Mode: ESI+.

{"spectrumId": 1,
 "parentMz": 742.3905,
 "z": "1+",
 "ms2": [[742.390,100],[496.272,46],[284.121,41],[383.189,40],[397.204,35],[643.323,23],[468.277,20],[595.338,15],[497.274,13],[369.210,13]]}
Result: Level 4: C41H49F2N7O4 | [M+H]+. Retention 3.5 min.
Peak assignments: 284.121 = C13H16F2N3O2+ | 742.390 = C41H50F2N7O4+ precursor

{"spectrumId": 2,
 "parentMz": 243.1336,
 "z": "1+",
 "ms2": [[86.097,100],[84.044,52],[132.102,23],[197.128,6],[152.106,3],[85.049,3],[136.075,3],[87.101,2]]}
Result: Ion formula C11H19N2O4+; adduct and structure open. Likely class: Carboxylic acids and derivatives. Confidence 1.00. Retention 3.0 min.
Peak assignments: 84.044 = C4H6NO+ | 86.097 = C5H12N+ | 132.102 = C6H14NO2+ | 197.128 = C10H17N2O2+ loss of CH2O2

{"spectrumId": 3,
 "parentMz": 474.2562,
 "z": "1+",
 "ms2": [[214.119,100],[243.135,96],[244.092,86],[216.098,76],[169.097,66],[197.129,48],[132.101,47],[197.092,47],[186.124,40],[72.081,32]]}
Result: C20H36N5O8+; most likely C20H35N5O8 as [M+H]+. No structure assigned. Confidence 0.98. Retention 2.3 min.
Structure candidates for C20H35N5O8 [M+H]+, most likely first: CC(C)CC(NC(=O)C(CCC(=O)O)NC(=O)C(CC(N)=O)NC(=O)C(N)C(C)C)C(=O)O (in silico), p=0.11 | CCC(C)C(NC(=O)C(CCC(=O)O)NC(=O)C(CC(N)=O)NC(=O)C(N)C(C)C)C(=O)O (in silico), p=0.04 | none of these, p=0.85
Peak assignments: 72.081 = C4H10N+ | 132.101 = C6H14NO2+ | 169.097 = C8H13N2O2+ | 186.124 = C8H16N3O2+ | 197.092 = C9H13N2O3+ | 197.129 = C10H17N2O2+ | 214.119 = C9H16N3O3+ | 216.098 = C8H14N3O4+ | 243.135 = C11H19N2O4+ | 244.092 = C9H14N3O5+

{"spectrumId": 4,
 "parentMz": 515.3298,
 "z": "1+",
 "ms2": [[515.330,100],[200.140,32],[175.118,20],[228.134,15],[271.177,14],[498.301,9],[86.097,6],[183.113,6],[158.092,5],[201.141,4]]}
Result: C22H43N8O6+; most likely C22H42N8O6 as [M+H]+. No structure assigned. Likely class: Polypeptides. Confidence 0.97. Retention 2.0 min.
Peak assignments: 86.097 = C5H12N+ | 158.092 = C6H12N3O2+ | 183.113 = C9H15N2O2+ | 200.140 = C9H18N3O2+ | 228.134 = C10H18N3O3+ | 271.177 = C12H23N4O3+ | 515.330 = C22H43N8O6+ precursor

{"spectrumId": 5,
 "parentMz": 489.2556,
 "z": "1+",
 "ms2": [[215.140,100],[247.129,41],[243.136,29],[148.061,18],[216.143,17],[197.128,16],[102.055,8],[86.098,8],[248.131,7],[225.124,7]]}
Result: C21H37N4O9+; most likely C21H36N4O9 as [M+H]+. No structure assigned. Likely class: Polypeptides. Confidence 0.96. Retention 1.6 min.
Peak assignments: 102.055 = C4H8NO2+ | 148.061 = C5H10NO4+ | 197.128 = C10H17N2O2+ | 215.140 = C10H19N2O3+ | 225.124 = C11H17N2O3+ | 243.136 = C14H17N3O+• | 247.129 = C10H19N2O5+

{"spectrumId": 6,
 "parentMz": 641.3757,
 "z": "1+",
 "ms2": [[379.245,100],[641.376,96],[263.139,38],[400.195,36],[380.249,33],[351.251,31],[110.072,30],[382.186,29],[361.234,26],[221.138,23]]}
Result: C32H49N8O6+; most likely C32H48N8O6 as [M+H]+. No structure assigned. Likely class: Polypeptides. Confidence 0.91. Retention 2.8 min.
Structure candidates for C32H48N8O6 [M+H]+, most likely first: CCC(C)C(NC(=O)C(N)CCCCN)C(=O)NC(Cc1cnc[nH]1)C(=O)N1CCCC1C(=O)NC(Cc1ccccc1)C(=O)O, p=0.21 | none of these, p=0.79
Peak assignments: 110.072 = C5H8N3+ | 263.139 = C14H19N2O3+ | 379.245 = C18H31N6O3+ | 400.195 = C15H26N7O6+ | 641.376 = C32H49N8O6+ precursor

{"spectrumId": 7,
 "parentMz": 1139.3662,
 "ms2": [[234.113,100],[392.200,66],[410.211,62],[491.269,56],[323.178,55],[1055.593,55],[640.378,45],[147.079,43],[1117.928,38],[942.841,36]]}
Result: Unknown. Retention 5.1 min.

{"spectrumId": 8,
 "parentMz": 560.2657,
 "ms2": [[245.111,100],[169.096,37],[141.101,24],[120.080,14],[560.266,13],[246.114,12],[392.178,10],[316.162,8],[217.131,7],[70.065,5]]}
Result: No confident match or formula. Retention 3.5 min.

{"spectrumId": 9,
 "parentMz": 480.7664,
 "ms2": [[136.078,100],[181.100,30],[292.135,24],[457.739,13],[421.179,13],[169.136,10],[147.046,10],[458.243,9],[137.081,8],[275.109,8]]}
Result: Unknown. Retention 4.8 min.

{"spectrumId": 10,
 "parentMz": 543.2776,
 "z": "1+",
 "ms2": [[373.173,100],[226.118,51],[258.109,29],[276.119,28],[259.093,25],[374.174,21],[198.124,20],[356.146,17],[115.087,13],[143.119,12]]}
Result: C23H39N6O9+; most likely C23H38N6O9 as [M+H]+. No structure assigned. Confidence 0.93. Retention 2.3 min.
Peak assignments: 115.087 = C5H11N2O+ | 143.119 = C7H15N2O+ | 198.124 = C9H16N3O2+ | 226.118 = C10H16N3O3+ | 258.109 = C10H16N3O5+ | 276.119 = C10H18N3O6+ | 356.146 = C15H22N3O7+ | 373.173 = C15H25N4O7+

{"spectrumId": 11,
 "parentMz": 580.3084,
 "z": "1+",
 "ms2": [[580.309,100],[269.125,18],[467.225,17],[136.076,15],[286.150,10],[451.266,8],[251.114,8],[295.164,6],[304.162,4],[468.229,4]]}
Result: C26H42N7O8+; most likely C26H41N7O8 as [M+H]+. No structure assigned. Likely class: Polypeptides. Confidence 0.98. Retention 2.6 min.
Structure candidates for C26H41N7O8 [M+H]+, most likely first: CC(C)CC(NC(=O)C(Cc1ccc(O)cc1)NC(=O)C(CCCNC(=N)N)NC(=O)C(N)CCC(=O)O)C(=O)O (in silico), p=0.07 | CCC(C)C(NC(=O)C(Cc1ccc(O)cc1)NC(=O)C(CCCNC(=N)N)NC(=O)C(N)CCC(=O)O)C(=O)O (in silico), p=0.06 | none of these, p=0.87
Peak assignments: 136.076 = C8H10NO+ | 304.162 = C11H22N5O5+ | 451.266 = C21H35N6O5+ | 467.225 = C20H31N6O7+ | 580.309 = C26H42N7O8+ precursor

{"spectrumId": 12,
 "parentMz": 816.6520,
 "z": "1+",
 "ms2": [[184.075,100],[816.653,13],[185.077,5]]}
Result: Fragments are those of a phosphatidylcholine. Mass fits PC 38:1, C46H90NO8P, as [M+H]+. Retention 10.3 min.

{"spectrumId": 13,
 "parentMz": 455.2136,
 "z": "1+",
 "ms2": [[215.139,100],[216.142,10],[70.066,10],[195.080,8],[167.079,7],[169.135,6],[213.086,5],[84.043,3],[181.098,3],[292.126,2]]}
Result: Ion formula C20H31N4O8+; adduct and structure open. Likely class: Polypeptides. Confidence 0.99. Retention 2.7 min.
Peak assignments: 215.139 = C10H19N2O3+

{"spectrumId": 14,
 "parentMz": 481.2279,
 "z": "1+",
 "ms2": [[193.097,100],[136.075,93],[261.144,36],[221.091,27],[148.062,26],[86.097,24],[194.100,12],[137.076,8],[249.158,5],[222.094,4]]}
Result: Ion formula C22H33N4O8+; adduct and structure open. Likely class: Polypeptides. Confidence 0.95. Retention 3.0 min.
Peak assignments: 86.097 = C5H12N+ | 136.075 = C8H10NO+ | 193.097 = C10H13N2O2+ | 221.091 = C11H13N2O3+ | 261.144 = C11H21N2O5+

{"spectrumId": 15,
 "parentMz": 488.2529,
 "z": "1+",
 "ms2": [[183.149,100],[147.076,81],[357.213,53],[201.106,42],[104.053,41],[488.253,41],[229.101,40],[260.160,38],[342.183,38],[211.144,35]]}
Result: C21H38N5O6S+; most likely C21H37N5O6S as [M+H]+. No structure assigned. Likely class: Polypeptides. Confidence 0.99. Retention 2.8 min.
Structure candidates for C21H37N5O6S [M+H]+, most likely first: CSCCC(N)C(=O)N1CCCC1C(=O)NC(CC(C)C)C(=O)NC(CCC(N)=O)C(=O)O (in silico), p=0.11 | CCC(C)C(NC(=O)C1CCCN1C(=O)C(N)CCSC)C(=O)NC(CCC(N)=O)C(=O)O (in silico), p=0.06 | none of these, p=0.83
Peak assignments: 104.053 = C4H10NS+ | 147.076 = C5H11N2O3+ | 183.149 = C10H19N2O+ | 201.106 = C9H17N2OS+ | 211.144 = C11H19N2O2+ | 260.160 = C11H22N3O4+ | 488.253 = C21H38N5O6S+ precursor

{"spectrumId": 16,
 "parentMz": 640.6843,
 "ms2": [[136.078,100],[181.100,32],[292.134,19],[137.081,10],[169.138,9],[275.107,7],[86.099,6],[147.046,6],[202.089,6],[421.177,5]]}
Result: No confident match or formula. Retention 4.9 min.

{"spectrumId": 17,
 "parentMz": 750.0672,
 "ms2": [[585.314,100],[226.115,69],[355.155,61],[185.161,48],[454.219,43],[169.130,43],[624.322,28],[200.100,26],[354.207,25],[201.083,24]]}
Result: No confident match or formula. Retention 4.0 min.

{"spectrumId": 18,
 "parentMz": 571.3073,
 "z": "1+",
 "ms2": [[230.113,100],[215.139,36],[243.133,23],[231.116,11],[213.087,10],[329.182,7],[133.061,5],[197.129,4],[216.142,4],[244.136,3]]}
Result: C25H43N6O9+; most likely C25H42N6O9 as [M+H]+. No structure assigned. Likely class: Polypeptides. Confidence 0.99. Retention 3.0 min.
Structure candidates for C25H42N6O9 [M+H]+, most likely first: CCC(C)C(NC(=O)C(N)CCC(=O)O)C(=O)NC(C(=O)N1CCCC1C(=O)NC(CC(N)=O)C(=O)O)C(C)C, p=0.49 | none of these, p=0.51
Peak assignments: 133.061 = C4H9N2O3+ | 197.129 = C10H17N2O2+ | 213.087 = C9H13N2O4+ | 215.139 = C10H19N2O3+ | 230.113 = C9H16N3O4+ | 243.133 = C11H19N2O4+

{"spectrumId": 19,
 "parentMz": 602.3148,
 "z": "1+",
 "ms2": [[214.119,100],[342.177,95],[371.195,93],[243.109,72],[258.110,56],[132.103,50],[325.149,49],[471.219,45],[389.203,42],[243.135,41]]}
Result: C25H44N7O10+; most likely C25H43N7O10 as [M+H]+. No structure assigned. Likely class: Carboxylic acids and derivatives. Confidence 0.99. Retention 2.3 min.
Structure candidates for C25H43N7O10 [M+H]+, most likely first: CC(C)CC(NC(=O)C(CCC(=O)O)NC(=O)C(CCC(N)=O)NC(=O)C(CC(N)=O)NC(=O)C(N)C(C)C)C(=O)O (in silico), p=0.13 | CCC(C)C(NC(=O)C(CCC(=O)O)NC(=O)C(CCC(N)=O)NC(=O)C(CC(N)=O)NC(=O)C(N)C(C)C)C(=O)O (in silico), p=0.03 | none of these, p=0.84
Peak assignments: 132.103 = C6H14NO2+ | 214.119 = C9H16N3O3+ | 258.110 = C11H12N7O+ | 325.149 = C13H25O9+ | 389.203 = C16H29N4O7+ | 471.219 = C19H31N6O8+

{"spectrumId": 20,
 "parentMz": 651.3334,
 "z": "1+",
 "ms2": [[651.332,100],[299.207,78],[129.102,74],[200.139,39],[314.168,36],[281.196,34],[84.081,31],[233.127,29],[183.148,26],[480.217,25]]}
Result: C35H40FN10O2+ fits the precursor and fragments; [M+H]+ of C35H39FN10O2. Structure not assigned. Retention 3.3 min.
Peak assignments: 84.081 = C5H10N+ | 129.102 = C6H13N2O+ | 200.139 = C9H18N3O2+ | 651.332 = C35H40FN10O2+ precursor

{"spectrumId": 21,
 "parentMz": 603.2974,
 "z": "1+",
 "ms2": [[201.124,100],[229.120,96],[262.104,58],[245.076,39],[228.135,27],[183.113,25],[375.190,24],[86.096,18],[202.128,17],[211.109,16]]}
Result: C25H43N6O11+; most likely C25H42N6O11 as [M+H]+. No structure assigned. Confidence 0.99. Retention 2.2 min.
Peak assignments: 86.096 = C5H12N+ | 183.113 = C9H15N2O2+ | 201.124 = C9H17N2O3+ | 211.109 = C10H15N2O3+ | 228.135 = C10H18N3O3+ | 245.076 = C9H13N2O6+ | 262.104 = C9H16N3O6+

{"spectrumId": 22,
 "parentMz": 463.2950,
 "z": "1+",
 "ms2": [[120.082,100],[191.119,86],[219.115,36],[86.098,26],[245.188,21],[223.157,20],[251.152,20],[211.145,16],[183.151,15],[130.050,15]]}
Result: C24H39N4O5+; most likely C24H38N4O5 as [M+H]+. No structure assigned. Likely class: Polypeptides. Confidence 0.99. Retention 4.4 min.
Structure candidates for C24H38N4O5 [M+H]+, most likely first: CC(C)CC(NC(=O)C(CC(C)C)NC(=O)C(Cc1ccccc1)NC(=O)C(C)N)C(=O)O (in silico), p=0.09 | CCC(C)C(NC(=O)C(CC(C)C)NC(=O)C(Cc1ccccc1)NC(=O)C(C)N)C(=O)O (in silico), p=0.03 | none of these, p=0.88
Peak assignments: 120.082 = C8H10N+ | 130.050 = C5H8NO3+ | 211.145 = C11H19N2O2+ | 223.157 = C13H21NO2+• | 245.188 = C15H23N3+• | 251.152 = C14H21NO3+•

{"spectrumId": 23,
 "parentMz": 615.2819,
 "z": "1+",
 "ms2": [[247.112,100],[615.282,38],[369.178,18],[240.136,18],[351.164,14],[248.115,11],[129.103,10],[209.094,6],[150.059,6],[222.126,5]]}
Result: C26H43N6O9S+; most likely C26H42N6O9S as [M+H]+. No structure assigned. Likely class: Polypeptides. Confidence 0.92. Retention 1.7 min.
Structure candidates for C26H42N6O9S [M+H]+, most likely first: CSCCC(NC(=O)C1CCCN1C(=O)C(CCC(=O)O)NC(=O)C(CCCCN)NC(=O)C1CCC(=O)N1)C(=O)O (in silico), p=0.23 | none of these, p=0.77
Peak assignments: 129.103 = C6H13N2O+ | 150.059 = C5H12NO2S+ | 369.178 = C16H25N4O6+ | 615.282 = C26H43N6O9S+ precursor

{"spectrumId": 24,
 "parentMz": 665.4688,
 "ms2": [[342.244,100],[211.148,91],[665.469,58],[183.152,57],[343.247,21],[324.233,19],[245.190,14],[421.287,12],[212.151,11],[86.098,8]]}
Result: No annotation. Retention 4.9 min.

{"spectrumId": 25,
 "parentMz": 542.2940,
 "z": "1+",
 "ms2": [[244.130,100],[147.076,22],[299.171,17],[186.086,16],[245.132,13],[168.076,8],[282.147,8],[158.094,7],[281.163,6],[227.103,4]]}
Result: C23H40N7O8+; most likely C23H39N7O8 as [M+H]+. No structure assigned. Likely class: Polypeptides. Confidence 0.97. Retention 1.9 min.
Structure candidates for C23H39N7O8 [M+H]+, most likely first: CC(C)CC(NC(=O)CNC(=O)C(N)CCC(N)=O)C(=O)N1CCCC1C(=O)NC(CCC(N)=O)C(=O)O (in silico), p=0.10 | CCC(C)C(NC(=O)CNC(=O)C(N)CCC(N)=O)C(=O)N1CCCC1C(=O)NC(CCC(N)=O)C(=O)O (in silico), p=0.03 | none of these, p=0.87
Peak assignments: 147.076 = C5H11N2O3+ | 168.076 = C7H10N3O2+ | 227.103 = C10H15N2O4+ | 282.147 = C14H16N7+

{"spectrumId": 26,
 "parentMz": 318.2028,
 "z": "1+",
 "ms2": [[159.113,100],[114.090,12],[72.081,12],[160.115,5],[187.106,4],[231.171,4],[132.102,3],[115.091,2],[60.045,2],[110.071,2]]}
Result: C14H28N3O5+; most likely C14H27N3O5 as [M+H]+. No structure assigned. Confidence 0.98. Retention 2.6 min.
Structure candidates for C14H27N3O5 [M+H]+, most likely first: Ser-Val-Leu, CC(C)CC(NC(=O)C(NC(=O)C(N)CO)C(C)C)C(=O)O, p=0.15 | Ser-Val-Ile, CCC(C)C(NC(=O)C(NC(=O)C(N)CO)C(C)C)C(=O)O, p=0.12 | none of these, p=0.73
Peak assignments: 72.081 = C4H10N+ | 159.113 = C7H15N2O2+

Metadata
Source given for the study: food metagenome
Instrument: maXis
Setting: solid material, frozen
Material: Cheese_cow_soft_bloomy
Extract: ethanol-water (19:1)
Method: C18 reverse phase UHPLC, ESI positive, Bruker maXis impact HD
Data set: GFOP - Food - Beverage - Data set 1
Keywords: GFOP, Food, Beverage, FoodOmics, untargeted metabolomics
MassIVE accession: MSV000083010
